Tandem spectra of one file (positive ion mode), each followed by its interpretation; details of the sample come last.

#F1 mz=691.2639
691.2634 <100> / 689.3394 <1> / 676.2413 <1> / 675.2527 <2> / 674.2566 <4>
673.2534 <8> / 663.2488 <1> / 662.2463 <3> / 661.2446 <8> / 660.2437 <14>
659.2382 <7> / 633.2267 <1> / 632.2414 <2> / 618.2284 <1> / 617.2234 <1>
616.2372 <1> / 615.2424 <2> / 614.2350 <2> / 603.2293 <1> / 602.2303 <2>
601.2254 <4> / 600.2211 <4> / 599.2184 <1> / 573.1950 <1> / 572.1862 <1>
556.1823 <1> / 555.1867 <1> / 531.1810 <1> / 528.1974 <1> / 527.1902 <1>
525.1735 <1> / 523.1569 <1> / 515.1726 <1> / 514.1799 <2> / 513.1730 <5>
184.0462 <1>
C34H40FN8O3S2+ fits the precursor and fragments; [M+H]+ of C34H39FN8O3S2. Structure not assigned. Retention 2.9 min.

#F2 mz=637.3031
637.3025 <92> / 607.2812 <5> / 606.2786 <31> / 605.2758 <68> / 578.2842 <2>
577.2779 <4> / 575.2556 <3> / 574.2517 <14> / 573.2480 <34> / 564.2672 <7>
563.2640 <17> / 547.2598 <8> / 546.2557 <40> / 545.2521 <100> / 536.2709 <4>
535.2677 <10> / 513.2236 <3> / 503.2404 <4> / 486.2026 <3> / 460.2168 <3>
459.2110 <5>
Likely formula C37H40N4O6 ([M+H]+, ion C37H41N4O6+). Retention 4.3 min.
Possible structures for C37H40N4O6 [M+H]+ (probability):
  C=Cc1c(C)c2cc3[nH]c(cc4nc(c(CC(=O)OC)c5nc(cc1[nH]2)C(C)=C5C(=O)OC)C(CCC(=O)OC)C4C)c(C)c3C=C, p=33%
  C=Cc1cc2cc3[nH]c(cc4nc(cc5nc(cc1[nH]2)C(C)=C5CCC(=O)OC)C(CCC(=O)OC)=C4C)c(C)c3CCC(=O)OC, p=3%
  not listed, p=64%

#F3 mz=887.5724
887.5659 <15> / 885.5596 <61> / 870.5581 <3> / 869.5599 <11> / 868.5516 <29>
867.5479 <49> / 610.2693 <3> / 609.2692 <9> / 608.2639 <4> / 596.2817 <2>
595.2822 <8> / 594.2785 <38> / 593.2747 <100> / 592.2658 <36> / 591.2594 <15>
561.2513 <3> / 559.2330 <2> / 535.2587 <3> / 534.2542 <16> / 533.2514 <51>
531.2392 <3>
Fragments: 869.5599 C55H73N4O5+, 609.2692 C35H37N4O6+, 593.2747 C35H37N4O5+, 591.2594 C35H35N4O5+. Likely formula C55H74N4O6 ([M+H]+, ion C55H75N4O6+). Retention 5.9 min.

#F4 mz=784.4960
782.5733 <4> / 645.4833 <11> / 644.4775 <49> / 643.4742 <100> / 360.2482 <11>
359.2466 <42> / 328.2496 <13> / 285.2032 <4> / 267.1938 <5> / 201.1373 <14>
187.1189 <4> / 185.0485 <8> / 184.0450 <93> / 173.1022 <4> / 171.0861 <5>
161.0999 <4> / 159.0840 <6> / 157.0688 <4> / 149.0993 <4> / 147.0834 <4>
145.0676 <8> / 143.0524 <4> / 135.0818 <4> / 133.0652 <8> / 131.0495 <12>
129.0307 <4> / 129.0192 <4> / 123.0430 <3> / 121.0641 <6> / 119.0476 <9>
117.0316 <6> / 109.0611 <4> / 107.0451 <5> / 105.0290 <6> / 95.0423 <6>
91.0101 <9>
Lipid: PE 40:10 (C45H70NO8P, [M+H]+). Retention 4.3 min.

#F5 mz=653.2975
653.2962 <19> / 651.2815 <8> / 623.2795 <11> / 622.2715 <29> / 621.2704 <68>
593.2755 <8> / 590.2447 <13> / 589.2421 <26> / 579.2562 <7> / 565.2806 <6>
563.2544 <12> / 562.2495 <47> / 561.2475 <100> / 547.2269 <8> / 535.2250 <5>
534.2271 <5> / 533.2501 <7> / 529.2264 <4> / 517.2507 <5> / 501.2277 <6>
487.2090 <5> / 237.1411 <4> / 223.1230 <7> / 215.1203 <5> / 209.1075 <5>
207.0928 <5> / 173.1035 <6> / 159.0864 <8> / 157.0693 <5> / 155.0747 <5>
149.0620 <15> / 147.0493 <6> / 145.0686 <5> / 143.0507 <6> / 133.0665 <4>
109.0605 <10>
Likely formula C37H40N4O7 ([M+H]+, ion C37H41N4O7+). Retention 4.0 min.
Possible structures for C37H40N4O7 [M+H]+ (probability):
  C=Cc1c(C)c2cc3nc(c4c5nc(cc6[nH]c(cc1[nH]2)c(C)c6CC)C(C)=C5C(=O)OC4(OC)C(=O)OC)C(CCC(=O)OC)C3C, p=8%
  C=Cc1c(C)c2cc3nc(c(C(=O)C(=O)OC)c4nc(cc5[nH]c(cc1[nH]2)c(C)c5CC)C(C)=C4C(=O)OC)C(CCC(=O)OC)C3C (in silico), p=3%
  not listed, p=89%

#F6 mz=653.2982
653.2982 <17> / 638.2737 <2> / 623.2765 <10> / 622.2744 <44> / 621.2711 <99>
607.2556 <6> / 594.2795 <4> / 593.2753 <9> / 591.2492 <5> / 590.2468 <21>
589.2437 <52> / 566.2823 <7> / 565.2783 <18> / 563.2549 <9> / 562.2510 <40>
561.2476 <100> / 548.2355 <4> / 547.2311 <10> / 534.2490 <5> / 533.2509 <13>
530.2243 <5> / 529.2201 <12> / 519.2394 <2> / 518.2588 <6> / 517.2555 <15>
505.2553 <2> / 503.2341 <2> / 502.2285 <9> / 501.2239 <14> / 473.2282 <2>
Likely formula C37H40N4O7 ([M+H]+, ion C37H41N4O7+). Class: Tetrapyrroles and derivatives. Retention 3.9 min.
Possible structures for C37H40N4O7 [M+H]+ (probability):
  C=Cc1c(C)c2cc3nc(c4c5nc(cc6[nH]c(cc1[nH]2)c(C)c6CC)C(C)=C5C(=O)OC4(OC)C(=O)OC)C(CCC(=O)OC)C3C, p=8%
  C=Cc1c(C)c2cc3nc(c(C(=O)C(=O)OC)c4nc(cc5[nH]c(cc1[nH]2)c(C)c5CC)C(C)=C4C(=O)OC)C(CCC(=O)OC)C3C (in silico), p=3%
  not listed, p=89%

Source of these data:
Species: Pseudo-nitzschia multistriata
MS platform: impact HD
Study design: and exo-metabolomes of different Pseudo-nitzschia multistriata diatom strains were profiled by LC-MS/MS. Cell pellets (endometabolome) and culture medium extracts (exometabolome) from many strains were analysed, together with medium blanks and QC runs.
Preparation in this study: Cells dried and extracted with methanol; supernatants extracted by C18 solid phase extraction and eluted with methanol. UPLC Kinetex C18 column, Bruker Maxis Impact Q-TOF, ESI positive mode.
Sample metadata: material: cells (endometabolome)
Project: Pseudo-nitzschia multistriata
Keywords: Pseudo-nitzschia, Natural Products, Endometabolome, Exometabolome
MassIVE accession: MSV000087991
